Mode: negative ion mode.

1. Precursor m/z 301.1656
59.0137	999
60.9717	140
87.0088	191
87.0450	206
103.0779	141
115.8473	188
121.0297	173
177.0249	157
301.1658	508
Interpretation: Composition C15H25O6-; not identified further. Estimated probability 0.99. Retention time: 634 s. Energy setting: 30.
Assigned peaks: 301.1658 C15H25O6- precursor; 121.0297 C7H5O2- loss of C8H20O4; 87.0450 C4H7O2-; 87.0088 C3H3O3-; 59.0137 C2H3O2-

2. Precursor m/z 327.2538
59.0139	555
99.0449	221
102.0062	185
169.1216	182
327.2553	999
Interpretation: Composition C19H35O4-; not identified further. Estimated probability 0.91. Retention time: 633 s. Energy setting: 30.
Assigned peaks: 327.2553 C19H35O4- precursor; 99.0449 C5H7O2-; 59.0139 C2H3O2-

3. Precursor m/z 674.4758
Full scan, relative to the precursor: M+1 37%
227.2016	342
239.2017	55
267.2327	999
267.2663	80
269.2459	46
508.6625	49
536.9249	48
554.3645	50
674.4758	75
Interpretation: Ion C36H69NO8P-, likely [M-H]- of C36H70NO8P; structure open. Likely class: Glycerophospholipids. Estimated probability 0.98. Retention time: 634 s. Energy setting: 30.
Assigned peaks: 674.4758 C36H69NO8P- precursor; 267.2327 C17H31O2-; 239.2017 C15H27O2-; 227.2016 C14H27O2-

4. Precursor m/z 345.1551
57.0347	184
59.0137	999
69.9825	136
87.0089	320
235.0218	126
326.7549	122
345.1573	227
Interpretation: Composition C16H25O8-; not identified further. Estimated probability 0.97. Retention time: 634 s. Energy setting: 30.
Assigned peaks: 345.1573 C16H25O8- precursor; 87.0089 C3H3O3-; 59.0137 C2H3O2-; 57.0347 C3H5O-

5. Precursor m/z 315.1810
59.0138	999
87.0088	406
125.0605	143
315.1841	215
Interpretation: Composition C16H27O6-; not identified further. Estimated probability 0.98. Retention time: 631 s. Energy setting: 30.
Assigned peaks: 315.1841 C16H27O6- precursor; 125.0605 C7H9O2- loss of C9H18O4; 87.0088 C3H3O3-; 59.0138 C2H3O2-

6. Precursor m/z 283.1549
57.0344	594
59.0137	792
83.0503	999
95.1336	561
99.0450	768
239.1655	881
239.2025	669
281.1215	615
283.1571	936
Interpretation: Composition C15H23O5-; not identified further. Estimated probability 1.00. Retention time: 631 s. Energy setting: 30.
Assigned peaks: 283.1571 C15H23O5- precursor; 239.1655 C14H23O3- loss of CO2; 99.0450 C5H7O2- loss of C10H16O3; 83.0503 C5H7O-; 59.0137 C2H3O2-; 57.0344 C3H5O-

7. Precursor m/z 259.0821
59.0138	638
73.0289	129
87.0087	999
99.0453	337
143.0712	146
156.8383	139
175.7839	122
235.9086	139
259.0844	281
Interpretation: Composition C11H15O7-; not identified further. Estimated probability 0.99. Retention time: 631 s. Energy setting: 30.
Assigned peaks: 259.0844 C11H15O7- precursor; 143.0712 C7H11O3- loss of C4H4O4; 99.0453 C5H7O2- loss of C6H8O5; 87.0087 C3H3O3- loss of C8H12O4; 73.0289 C3H5O2- loss of C8H10O5; 59.0138 C2H3O2-

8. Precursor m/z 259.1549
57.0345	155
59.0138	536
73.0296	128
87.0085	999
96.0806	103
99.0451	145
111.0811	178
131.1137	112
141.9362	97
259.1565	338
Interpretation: Composition C13H23O5-; not identified further. Estimated probability 1.00. Retention time: 634 s. Energy setting: 30.
Assigned peaks: 259.1565 C13H23O5- precursor; 111.0811 C7H11O- loss of C6H12O4; 99.0451 C5H7O2- loss of C8H16O3; 87.0085 C3H3O3- loss of C10H20O2; 73.0296 C3H5O2- loss of C10H18O3; 59.0138 C2H3O2-; 57.0345 C3H5O-

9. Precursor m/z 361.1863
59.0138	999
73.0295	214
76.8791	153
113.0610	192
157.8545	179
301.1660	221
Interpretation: Composition C17H29O8-; not identified further. Estimated probability 0.94. Retention time: 632 s. Energy setting: 30.
Assigned peaks: 301.1660 C15H25O6- loss of C2H4O2; 113.0610 C6H9O2-; 73.0295 C3H5O2-; 59.0138 C2H3O2-

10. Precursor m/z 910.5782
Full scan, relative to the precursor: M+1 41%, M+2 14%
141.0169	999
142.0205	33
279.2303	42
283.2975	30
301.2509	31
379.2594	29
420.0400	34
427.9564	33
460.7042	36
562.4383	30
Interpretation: Unassigned. Retention time: 632 s. Energy setting: 30.

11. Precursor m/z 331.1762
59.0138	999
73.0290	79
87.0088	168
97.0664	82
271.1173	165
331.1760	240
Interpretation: Composition C16H27O7-; not identified further. Estimated probability 0.98. Retention time: 634 s. Energy setting: 30.
Assigned peaks: 331.1760 C16H27O7- precursor; 97.0664 C6H9O-; 87.0088 C3H3O3-; 73.0290 C3H5O2-; 59.0138 C2H3O2-

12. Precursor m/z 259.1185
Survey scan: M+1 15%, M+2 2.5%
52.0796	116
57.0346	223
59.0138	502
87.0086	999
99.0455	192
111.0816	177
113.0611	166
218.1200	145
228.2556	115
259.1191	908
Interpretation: Composition C12H19O6-; not identified further. Estimated probability 1.00. Retention time: 632 s. Energy setting: 30.
Assigned peaks: 259.1191 C12H19O6- precursor; 113.0611 C6H9O2- loss of C6H10O4; 111.0816 C7H11O- loss of C5H8O5; 99.0455 C5H7O2- loss of C7H12O4; 87.0086 C3H3O3- loss of C9H16O3; 59.0138 C2H3O2-; 57.0346 C3H5O-

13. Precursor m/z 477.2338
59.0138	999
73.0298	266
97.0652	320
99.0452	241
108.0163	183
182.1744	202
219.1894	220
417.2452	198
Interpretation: Composition C22H37O11-; not identified further. Estimated probability 0.96. Retention time: 629 s. Energy setting: 30.
Assigned peaks: 99.0452 C5H7O2-; 97.0652 C6H9O-; 73.0298 C3H5O2-; 59.0138 C2H3O2-

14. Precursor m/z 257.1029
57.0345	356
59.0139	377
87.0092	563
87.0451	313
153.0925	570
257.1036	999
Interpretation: Composition C12H17O6-; not identified further. Estimated probability 0.99. Retention time: 632 s. Energy setting: 30.
Assigned peaks: 257.1036 C12H17O6- precursor; 153.0925 C9H13O2- loss of C3H4O4; 87.0451 C4H7O2- loss of C8H10O4; 87.0092 C3H3O3- loss of C9H14O3; 59.0139 C2H3O2- loss of C10H14O4; 57.0345 C3H5O-

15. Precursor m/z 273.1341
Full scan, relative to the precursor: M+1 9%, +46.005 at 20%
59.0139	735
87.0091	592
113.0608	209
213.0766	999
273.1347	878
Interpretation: Composition C13H21O6-; not identified further. Estimated probability 1.00. Retention time: 630 s. Energy setting: 30.
Assigned peaks: 273.1347 C13H21O6- precursor; 213.0766 C10H13O5- loss of C3H8O; 113.0608 C6H9O2- loss of C7H12O4; 87.0091 C3H3O3- loss of C10H18O3; 59.0139 C2H3O2-

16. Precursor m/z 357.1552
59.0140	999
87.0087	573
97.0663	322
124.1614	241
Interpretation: Composition C17H25O8-; not identified further. Estimated probability 0.93. Retention time: 634 s. Energy setting: 30.
Assigned peaks: 97.0663 C6H9O-; 87.0087 C3H3O3-; 59.0140 C2H3O2-

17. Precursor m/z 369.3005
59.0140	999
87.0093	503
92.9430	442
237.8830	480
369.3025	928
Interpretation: Composition C22H41O4-; not identified further. Estimated probability 0.98. Retention time: 631 s. Energy setting: 30.
Assigned peaks: 369.3025 C22H41O4- precursor; 87.0093 C3H3O3-; 59.0140 C2H3O2-

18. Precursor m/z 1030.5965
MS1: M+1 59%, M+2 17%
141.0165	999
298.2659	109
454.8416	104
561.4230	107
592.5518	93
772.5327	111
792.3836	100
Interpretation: Not annotated. Retention time: 630 s. Energy setting: 30.

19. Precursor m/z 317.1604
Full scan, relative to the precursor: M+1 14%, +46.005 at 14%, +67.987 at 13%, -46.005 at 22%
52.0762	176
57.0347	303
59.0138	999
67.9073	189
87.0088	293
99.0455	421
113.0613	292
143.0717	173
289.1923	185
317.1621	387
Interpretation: Composition C15H25O7-; not identified further. Estimated probability 0.92. Retention time: 632 s. Energy setting: 30.
Assigned peaks: 317.1621 C15H25O7- precursor; 143.0717 C7H11O3- loss of C8H14O4; 113.0613 C6H9O2-; 99.0455 C5H7O2-; 87.0088 C3H3O3-; 59.0138 C2H3O2-; 57.0347 C3H5O-

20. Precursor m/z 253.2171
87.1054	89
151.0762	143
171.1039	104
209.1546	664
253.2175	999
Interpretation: Composition C16H29O2-; not identified further. Possibly formed in the source. Estimated probability 0.96. Retention time: 634 s. Energy setting: 30.
Assigned peaks: 253.2175 C16H29O2- precursor; 209.1546 C13H21O2- loss of C3H8

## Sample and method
Organism: Caenorhabditis elegans
Instrument: Thermo Orbitrap ID-X Tribrid
This injection: method: negative mode lipidomics, C18; time: day 1 adult; material: whole worms (day 1 adults); genotype: osm-8(dr170) mutant; medium: NGM plates with OP50, 51 mM NaCl; chromatography: Reversed phase; Thermo Accucore Vanquish C18+ UHPLC (100 x 2.1mm, 1.5um)
Study: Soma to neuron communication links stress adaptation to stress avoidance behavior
